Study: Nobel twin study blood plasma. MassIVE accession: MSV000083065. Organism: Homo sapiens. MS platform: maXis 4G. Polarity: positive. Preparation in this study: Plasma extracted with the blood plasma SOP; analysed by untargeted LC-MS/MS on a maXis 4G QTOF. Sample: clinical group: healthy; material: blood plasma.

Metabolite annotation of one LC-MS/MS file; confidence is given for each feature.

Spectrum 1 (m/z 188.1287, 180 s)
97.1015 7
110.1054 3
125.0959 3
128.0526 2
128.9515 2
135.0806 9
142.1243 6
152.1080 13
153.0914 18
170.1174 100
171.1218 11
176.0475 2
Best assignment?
C9H18NO3+; most likely C9H17NO3 as [M+H]+. No structure assigned. Likely class: Fatty Acyls. (p = 0.95).
Assigned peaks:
97.1015 C7H13+
135.0806 C9H11O+
152.1080 C9H14NO+
153.0914 C9H13O2+
170.1174 C9H16NO2+
Ranked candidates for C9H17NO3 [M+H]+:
9-amino-9-oxononanoic acid, NC(=O)CCCCCCCC(=O)O: 16%
3-(2-amino-2-oxoethyl)-5-methylhexanoic acid, CC(C)CC(CC(N)=O)CC(=O)O: 5%
other: 79%

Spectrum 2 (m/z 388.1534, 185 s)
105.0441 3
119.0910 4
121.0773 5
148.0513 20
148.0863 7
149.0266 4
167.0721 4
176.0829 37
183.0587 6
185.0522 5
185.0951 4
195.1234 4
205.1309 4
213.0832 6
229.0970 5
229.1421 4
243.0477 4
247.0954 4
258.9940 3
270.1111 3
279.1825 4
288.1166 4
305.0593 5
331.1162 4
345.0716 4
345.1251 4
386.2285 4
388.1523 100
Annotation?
C19H23ClN5O2+; most likely C19H22ClN5O2 as [M+H]+. No structure assigned. (p = 0.96).
Assigned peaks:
105.0441 C6H5N2+
121.0773 C6H14Cl+
148.0513 C7H6N3O+
148.0863 C8H10N3+
176.0829 C9H10N3O+
195.1234 C9H15N4O+
229.0970 C13H13N2O2+
247.0954 C9H16ClN4O2+
270.1111 C11H17ClN5O+
345.1251 C18H20ClN3O2+•
388.1523 precursor
Ranked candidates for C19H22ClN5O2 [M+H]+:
4'-hydroxytrazodone, O=c1n(CCCN2CCN(c3ccc(O)c(Cl)c3)CC2)nc2ccccn12: 11%
O=c1n(CCC[N+]2([O-])CCN(c3cccc(Cl)c3)CC2)nc2ccccn12: 9%
O=c1n(CCCN2CCN(c3ccc(Cl)cc3O)CC2)nc2ccccn12 (in silico): 4%
O=c1n(CCCN2CCN(c3ccc(Cl)c(O)c3)CC2)nc2ccccn12 (in silico): 3%
O=c1n(CCCN2CCN(c3cc(O)cc(Cl)c3)CC2)nc2ccccn12 (in silico): 3%
other: 70%

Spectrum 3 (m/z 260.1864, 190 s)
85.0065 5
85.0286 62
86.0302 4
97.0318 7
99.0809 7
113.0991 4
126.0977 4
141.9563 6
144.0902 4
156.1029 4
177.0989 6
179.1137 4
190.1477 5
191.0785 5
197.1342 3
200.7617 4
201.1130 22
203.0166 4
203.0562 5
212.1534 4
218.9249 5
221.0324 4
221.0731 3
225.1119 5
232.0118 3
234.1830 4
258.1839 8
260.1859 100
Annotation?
Ion formula C13H26NO4+; adduct and structure open. (p = 0.98).
Assigned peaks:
85.0286 C4H5O2+
99.0809 C6H11O+
156.1029 C8H14NO2+
201.1130 C10H17O4+

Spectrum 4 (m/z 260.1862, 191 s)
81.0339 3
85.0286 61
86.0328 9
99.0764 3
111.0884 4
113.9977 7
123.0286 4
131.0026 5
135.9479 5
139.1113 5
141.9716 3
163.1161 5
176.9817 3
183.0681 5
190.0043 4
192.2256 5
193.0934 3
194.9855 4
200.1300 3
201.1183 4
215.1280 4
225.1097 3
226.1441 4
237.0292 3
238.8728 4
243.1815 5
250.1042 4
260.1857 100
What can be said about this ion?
Ion formula C13H26NO4+; adduct and structure open. (p = 0.98).
Assigned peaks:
81.0339 C5H5O+
85.0286 C4H5O2+
139.1113 C9H15O+
215.1280 C11H19O4+
226.1441 C12H20NO3+
260.1857 precursor

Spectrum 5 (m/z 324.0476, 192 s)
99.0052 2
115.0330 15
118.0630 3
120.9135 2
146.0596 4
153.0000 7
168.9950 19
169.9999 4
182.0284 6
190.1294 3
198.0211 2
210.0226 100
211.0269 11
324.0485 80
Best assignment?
C13H14N3O3S2+; most likely C13H13N3O3S2 as [M+H]+. No structure assigned. (p = 0.91).
Assigned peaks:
115.0330 C4H7N2S+
146.0596 C9H8NO+
153.0000 C7H5O2S+
168.9950 C7H5O3S+
210.0226 C9H8NO3S+
324.0485 precursor

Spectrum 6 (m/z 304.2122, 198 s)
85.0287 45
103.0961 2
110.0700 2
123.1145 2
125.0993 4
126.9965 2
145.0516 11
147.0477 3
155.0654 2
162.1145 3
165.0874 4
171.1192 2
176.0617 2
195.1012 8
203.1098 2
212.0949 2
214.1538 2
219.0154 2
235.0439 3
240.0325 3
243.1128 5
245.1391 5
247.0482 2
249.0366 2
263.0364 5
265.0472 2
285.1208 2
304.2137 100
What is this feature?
Ion formula C15H30NO5+; adduct and structure open. (p = 0.96).
Assigned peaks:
85.0287 C4H5O2+
245.1391 C12H21O5+
304.2137 precursor

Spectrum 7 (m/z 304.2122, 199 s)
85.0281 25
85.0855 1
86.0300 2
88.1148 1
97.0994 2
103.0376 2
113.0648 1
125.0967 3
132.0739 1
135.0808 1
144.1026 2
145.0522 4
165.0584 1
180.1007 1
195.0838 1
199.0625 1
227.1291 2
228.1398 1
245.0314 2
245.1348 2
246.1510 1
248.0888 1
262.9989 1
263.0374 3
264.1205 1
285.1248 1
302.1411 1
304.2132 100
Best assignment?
CAR 8:0;O, C15H29NO5, [M+H]+; acylcarnitine by its class-specific fragments.
Assigned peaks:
85.0281 C4H5O2+
125.0967 C8H13O+
144.1026 C7H14NO2+
304.2132 precursor

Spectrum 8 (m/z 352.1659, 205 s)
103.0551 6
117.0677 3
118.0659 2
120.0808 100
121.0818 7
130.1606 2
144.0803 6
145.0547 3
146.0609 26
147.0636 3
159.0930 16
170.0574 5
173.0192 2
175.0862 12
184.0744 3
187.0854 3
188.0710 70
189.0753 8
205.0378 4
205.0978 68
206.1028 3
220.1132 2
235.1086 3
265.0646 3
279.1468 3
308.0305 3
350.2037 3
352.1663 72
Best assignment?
C20H21N3O3, [M+H]+: H-phe-trp-oh or an isomer (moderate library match). NC(Cc1ccccc1)C(=O)NC(Cc1c[nH]c2ccccc12)C(=O)O. (Organic acids and derivatives > Carboxylic acids and derivatives).
Assigned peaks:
103.0551 C8H7+
120.0808 C8H10N+
146.0609 C9H8NO+
175.0862 C10H11N2O+
188.0710 C11H10NO2+
205.0978 C11H13N2O2+
352.1663 precursor
